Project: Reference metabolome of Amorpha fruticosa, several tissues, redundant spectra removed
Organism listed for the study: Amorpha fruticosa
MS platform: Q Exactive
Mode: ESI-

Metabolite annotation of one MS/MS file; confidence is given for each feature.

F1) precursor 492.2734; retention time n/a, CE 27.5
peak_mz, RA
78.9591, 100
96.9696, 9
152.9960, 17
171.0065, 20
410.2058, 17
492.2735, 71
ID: Likely formula C23H44NO8P ([M-H]-, ion C23H43NO8P-). Likely class: Glycerophospholipids.
Annotated peaks: 492.2735 C23H43NO8P- precursor; 171.0065 C3H8O6P-; 152.9960 C3H6O5P-; 96.9696 H2O4P-; 78.9591 O3P-

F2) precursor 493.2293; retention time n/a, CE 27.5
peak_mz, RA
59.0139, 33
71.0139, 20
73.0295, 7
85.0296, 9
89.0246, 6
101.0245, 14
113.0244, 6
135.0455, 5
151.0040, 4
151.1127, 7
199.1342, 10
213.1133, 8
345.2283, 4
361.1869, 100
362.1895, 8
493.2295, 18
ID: Likely formula C22H38O12 ([M-H]-, ion C22H37O12-).
Annotated peaks: 493.2295 C22H37O12- precursor; 361.1869 C17H29O8-; 345.2283 C18H33O6-; 213.1133 C11H17O4-; 199.1342 C11H19O3-; 151.1127 C10H15O-; 135.0455 C8H7O2-; 113.0244 C5H5O3-; 101.0245 C4H5O3-; 89.0246 C3H5O3-; 85.0296 C4H5O2-; 73.0295 C3H5O2-; 71.0139 C3H3O2-; 59.0139 C2H3O2-

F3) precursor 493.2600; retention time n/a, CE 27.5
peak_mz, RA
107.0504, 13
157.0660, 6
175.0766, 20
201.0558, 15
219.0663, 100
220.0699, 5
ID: Likely formula C30H38O6 ([M-H]-, ion C30H37O6-).
Annotated peaks: 219.0663 C12H11O4-; 201.0558 C12H9O3-; 175.0766 C11H11O2-; 157.0660 C11H9O-; 107.0504 C7H7O-

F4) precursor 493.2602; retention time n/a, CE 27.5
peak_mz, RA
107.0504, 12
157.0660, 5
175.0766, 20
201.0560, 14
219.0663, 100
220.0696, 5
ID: Likely formula C30H38O6 ([M-H]-, ion C30H37O6-).
Annotated peaks: 219.0663 C12H11O4-; 201.0560 C12H9O3-; 175.0766 C11H11O2-; 157.0660 C11H9O-; 107.0504 C7H7O-

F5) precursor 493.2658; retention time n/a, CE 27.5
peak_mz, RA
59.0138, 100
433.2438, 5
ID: Ion formula C23H41O11-; adduct and structure open.
Annotated peaks: 433.2438 C21H37O9-; 59.0138 C2H3O2-

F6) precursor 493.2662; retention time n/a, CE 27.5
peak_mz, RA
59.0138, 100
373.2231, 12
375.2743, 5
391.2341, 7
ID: Ion formula C23H41O11-; adduct and structure open.
Annotated peaks: 391.2341 C19H35O8-; 373.2231 C19H33O7-; 59.0138 C2H3O2-

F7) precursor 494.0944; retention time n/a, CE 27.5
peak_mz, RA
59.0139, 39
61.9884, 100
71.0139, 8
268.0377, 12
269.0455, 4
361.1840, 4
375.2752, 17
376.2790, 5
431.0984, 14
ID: Level 4: C21H20NO13-.
Annotated peaks: 269.0455 C15H9O5-; 268.0377 C15H8O5-•; 71.0139 C3H3O2-; 59.0139 C2H3O2-

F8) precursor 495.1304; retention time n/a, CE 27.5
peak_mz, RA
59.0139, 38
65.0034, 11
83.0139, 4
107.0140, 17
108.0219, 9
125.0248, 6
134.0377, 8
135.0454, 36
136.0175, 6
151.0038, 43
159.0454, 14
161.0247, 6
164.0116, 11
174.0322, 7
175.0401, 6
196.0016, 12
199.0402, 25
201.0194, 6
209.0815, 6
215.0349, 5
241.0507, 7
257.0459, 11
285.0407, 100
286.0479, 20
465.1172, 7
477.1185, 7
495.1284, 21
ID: Likely formula C26H24O10 ([M-H]-, ion C26H23O10-).
Structure candidates for C26H24O10 [M-H]-, most likely first: COc1cc(C2Oc3cc(C4CC(=O)c5c(O)cc(O)cc5O4)ccc3OC2CO)cc(OC)c1O (in silico) (0.11); COc1cc(C2Oc3cc(C4CC(=O)c5c(O)cc(O)cc5O4)cc(OC)c3OC2CO)ccc1O (0.08); COc1cc(C2Oc3cc(C=CC(=O)c4c(O)cc(O)cc4O)cc(OC)c3OC2CO)ccc1O (0.06); none of these (0.75)
Annotated peaks: 495.1284 C26H23O10- precursor; 477.1185 C26H21O9-; 286.0479 C15H10O6-•; 285.0407 C15H9O6-; 257.0459 C14H9O5-; 241.0507 C14H9O4-; 215.0349 C12H7O4-; 209.0815 C11H13O4-; 199.0402 C12H7O3-; 175.0401 C10H7O3-; 161.0247 C9H5O3-; 159.0454 C10H7O2-; 135.0454 C8H7O2-; 125.0248 C6H5O3-; 83.0139 C4H3O2-; 65.0034 C4HO-; 59.0139 C2H3O2-

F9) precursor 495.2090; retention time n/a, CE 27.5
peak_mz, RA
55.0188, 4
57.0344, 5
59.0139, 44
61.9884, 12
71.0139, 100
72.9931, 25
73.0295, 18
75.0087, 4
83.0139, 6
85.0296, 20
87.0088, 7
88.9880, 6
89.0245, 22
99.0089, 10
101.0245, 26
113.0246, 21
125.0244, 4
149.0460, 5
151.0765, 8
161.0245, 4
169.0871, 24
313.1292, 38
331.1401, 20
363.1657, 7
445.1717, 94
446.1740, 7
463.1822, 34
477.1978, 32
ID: Ion formula C21H35O13-; adduct and structure open.
Annotated peaks: 477.1978 C21H33O12-; 463.1822 C20H31O12-; 445.1717 C20H29O11-; 363.1657 C16H27O9-; 331.1401 C15H23O8-; 313.1292 C15H21O7-; 169.0871 C9H13O3-; 161.0245 C9H5O3-; 151.0765 C9H11O2-; 149.0460 C5H9O5-; 125.0244 C6H5O3-; 113.0246 C5H5O3-; 101.0245 C4H5O3-; 99.0089 C4H3O3-; 89.0245 C3H5O3-; 88.9880 C2HO4-; 87.0088 C3H3O3-; 85.0296 C4H5O2-; 83.0139 C4H3O2-; 75.0087 C2H3O3-; 73.0295 C3H5O2-; 72.9931 C2HO3-; 71.0139 C3H3O2-; 59.0139 C2H3O2-; 57.0344 C3H5O-; 55.0188 C3H3O-

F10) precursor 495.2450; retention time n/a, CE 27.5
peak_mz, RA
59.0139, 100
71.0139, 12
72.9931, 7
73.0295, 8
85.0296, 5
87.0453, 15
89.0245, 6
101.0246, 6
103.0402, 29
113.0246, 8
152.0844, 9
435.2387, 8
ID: Level 3: related to the [M+HCOO]- ion of Linalyl beta-vicianoside, C=CC(C)(CCC=C(C)C)OC1OC(COC2OCC(O)C(O)C2O)C(O)C(O)C1O, with +H2 (+2.0157 Da). Likely C21H38O10, observed as [M+HCOO]-. Treat the relationship as a lead only.
Annotated peaks: 113.0246 C5H5O3-; 103.0402 C4H7O3-; 101.0246 C4H5O3-; 89.0245 C3H5O3-; 87.0453 C4H7O2-; 85.0296 C4H5O2-; 73.0295 C3H5O2-; 72.9931 C2HO3-; 71.0139 C3H3O2-; 59.0139 C2H3O2-

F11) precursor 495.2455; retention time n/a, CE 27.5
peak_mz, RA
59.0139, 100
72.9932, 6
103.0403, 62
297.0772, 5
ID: Ion formula C22H39O12-; adduct and structure open.
Annotated peaks: 103.0403 C4H7O3-; 72.9932 C2HO3-; 59.0139 C2H3O2-

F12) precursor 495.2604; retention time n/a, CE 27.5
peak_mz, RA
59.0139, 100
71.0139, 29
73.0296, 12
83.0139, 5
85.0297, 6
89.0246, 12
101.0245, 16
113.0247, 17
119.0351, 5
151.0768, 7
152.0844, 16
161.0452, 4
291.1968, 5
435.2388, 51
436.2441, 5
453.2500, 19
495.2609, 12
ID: Ion formula C26H39O9-; adduct and structure open.
Annotated peaks: 495.2609 C26H39O9- precursor; 453.2500 C24H37O8-; 435.2388 C24H35O7-; 291.1968 C18H27O3-; 161.0452 C6H9O5-; 152.0844 C9H12O2-•; 151.0768 C9H11O2-; 119.0351 C4H7O4-; 113.0247 C5H5O3-; 101.0245 C4H5O3-; 89.0246 C3H5O3-; 85.0297 C4H5O2-; 83.0139 C4H3O2-; 73.0296 C3H5O2-; 71.0139 C3H3O2-; 59.0139 C2H3O2-

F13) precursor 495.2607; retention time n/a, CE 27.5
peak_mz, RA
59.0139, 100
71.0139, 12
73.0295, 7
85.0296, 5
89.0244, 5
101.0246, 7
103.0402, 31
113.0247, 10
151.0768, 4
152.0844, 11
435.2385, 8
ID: Likely formula C26H40O9 ([M-H]-, ion C26H39O9-). Likely class: Prenol lipids.
Annotated peaks: 435.2385 C24H35O7-; 152.0844 C9H12O2-•; 151.0768 C9H11O2-; 113.0247 C5H5O3-; 103.0402 C4H7O3-; 101.0246 C4H5O3-; 89.0244 C3H5O3-; 85.0296 C4H5O2-; 73.0295 C3H5O2-; 71.0139 C3H3O2-; 59.0139 C2H3O2-

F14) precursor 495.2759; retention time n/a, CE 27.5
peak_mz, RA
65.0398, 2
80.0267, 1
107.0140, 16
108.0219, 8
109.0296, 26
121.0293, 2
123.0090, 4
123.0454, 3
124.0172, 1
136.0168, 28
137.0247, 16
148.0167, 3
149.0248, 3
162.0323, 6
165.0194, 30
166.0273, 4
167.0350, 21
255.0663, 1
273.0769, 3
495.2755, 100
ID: Ion formula probably C30H39O6-.
Annotated peaks: 495.2755 C30H39O6- precursor; 273.0769 C15H13O5-; 255.0663 C15H11O4-; 167.0350 C8H7O4-; 166.0273 C8H6O4-•; 165.0194 C8H5O4-; 162.0323 C9H6O3-•; 149.0248 C8H5O3-; 137.0247 C7H5O3-; 136.0168 C7H4O3-•; 123.0454 C7H7O2-; 121.0293 C7H5O2-; 109.0296 C6H5O2-; 108.0219 C6H4O2-•; 65.0398 C5H5-

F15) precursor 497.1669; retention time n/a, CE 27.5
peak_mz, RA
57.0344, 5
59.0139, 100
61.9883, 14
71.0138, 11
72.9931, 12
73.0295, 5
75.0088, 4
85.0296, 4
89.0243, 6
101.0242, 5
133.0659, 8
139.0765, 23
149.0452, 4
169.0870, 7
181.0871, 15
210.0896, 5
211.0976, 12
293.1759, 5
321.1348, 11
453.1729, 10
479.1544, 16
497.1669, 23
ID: Ion formula probably C23H29O12-.
Annotated peaks: 497.1669 C23H29O12- precursor; 321.1348 C17H21O6-; 293.1759 C17H25O4-; 211.0976 C11H15O4-; 181.0871 C10H13O3-; 169.0870 C9H13O3-; 149.0452 C5H9O5-; 139.0765 C8H11O2-; 133.0659 C9H9O-; 101.0242 C4H5O3-; 89.0243 C3H5O3-; 85.0296 C4H5O2-; 75.0088 C2H3O3-; 73.0295 C3H5O2-; 72.9931 C2HO3-; 71.0138 C3H3O2-; 59.0139 C2H3O2-; 57.0344 C3H5O-

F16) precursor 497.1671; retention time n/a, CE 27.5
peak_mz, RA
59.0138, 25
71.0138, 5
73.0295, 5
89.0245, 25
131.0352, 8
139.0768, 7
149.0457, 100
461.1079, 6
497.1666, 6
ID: Likely formula C23H30O12 ([M-H]-, ion C23H29O12-).
Annotated peaks: 497.1666 C23H29O12- precursor; 149.0457 C5H9O5-; 139.0768 C8H11O2-; 131.0352 C5H7O4-; 89.0245 C3H5O3-; 73.0295 C3H5O2-; 71.0138 C3H3O2-; 59.0138 C2H3O2-

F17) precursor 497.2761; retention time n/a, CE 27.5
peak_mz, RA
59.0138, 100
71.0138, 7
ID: Ion formula probably C26H41O9-.
Annotated peaks: 71.0138 C3H3O2-; 59.0138 C2H3O2-

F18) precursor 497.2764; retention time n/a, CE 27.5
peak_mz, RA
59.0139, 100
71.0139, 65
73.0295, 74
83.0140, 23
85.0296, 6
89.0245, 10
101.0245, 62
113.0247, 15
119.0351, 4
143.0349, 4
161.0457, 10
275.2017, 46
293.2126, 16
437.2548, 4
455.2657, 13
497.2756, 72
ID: Likely formula C26H42O9 ([M-H]-, ion C26H41O9-).
Annotated peaks: 497.2756 C26H41O9- precursor; 455.2657 C24H39O8-; 437.2548 C24H37O7-; 293.2126 C18H29O3-; 275.2017 C18H27O2-; 161.0457 C6H9O5-; 143.0349 C6H7O4-; 119.0351 C4H7O4-; 113.0247 C5H5O3-; 101.0245 C4H5O3-; 89.0245 C3H5O3-; 85.0296 C4H5O2-; 83.0140 C4H3O2-; 73.0295 C3H5O2-; 71.0139 C3H3O2-; 59.0139 C2H3O2-

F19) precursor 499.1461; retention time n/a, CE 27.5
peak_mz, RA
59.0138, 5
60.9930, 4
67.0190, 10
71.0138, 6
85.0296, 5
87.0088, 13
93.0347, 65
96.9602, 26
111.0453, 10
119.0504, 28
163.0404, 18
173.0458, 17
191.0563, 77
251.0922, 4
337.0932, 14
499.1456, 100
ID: Likely formula C22H28O13 ([M-H]-, ion C22H27O13-).
Annotated peaks: 499.1456 C22H27O13- precursor; 337.0932 C16H17O8-; 251.0922 C13H15O5-; 191.0563 C7H11O6-; 173.0458 C7H9O5-; 163.0404 C9H7O3-; 119.0504 C8H7O-; 111.0453 C6H7O2-; 93.0347 C6H5O-; 87.0088 C3H3O3-; 85.0296 C4H5O2-; 71.0138 C3H3O2-; 67.0190 C4H3O-; 60.9930 CHO3-; 59.0138 C2H3O2-

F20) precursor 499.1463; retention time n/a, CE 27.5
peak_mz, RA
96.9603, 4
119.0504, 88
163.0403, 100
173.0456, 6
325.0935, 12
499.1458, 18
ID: Likely formula C22H28O13 ([M-H]-, ion C22H27O13-).
Annotated peaks: 499.1458 C22H27O13- precursor; 325.0935 C15H17O8-; 173.0456 C7H9O5-; 163.0403 C9H7O3-; 119.0504 C8H7O-
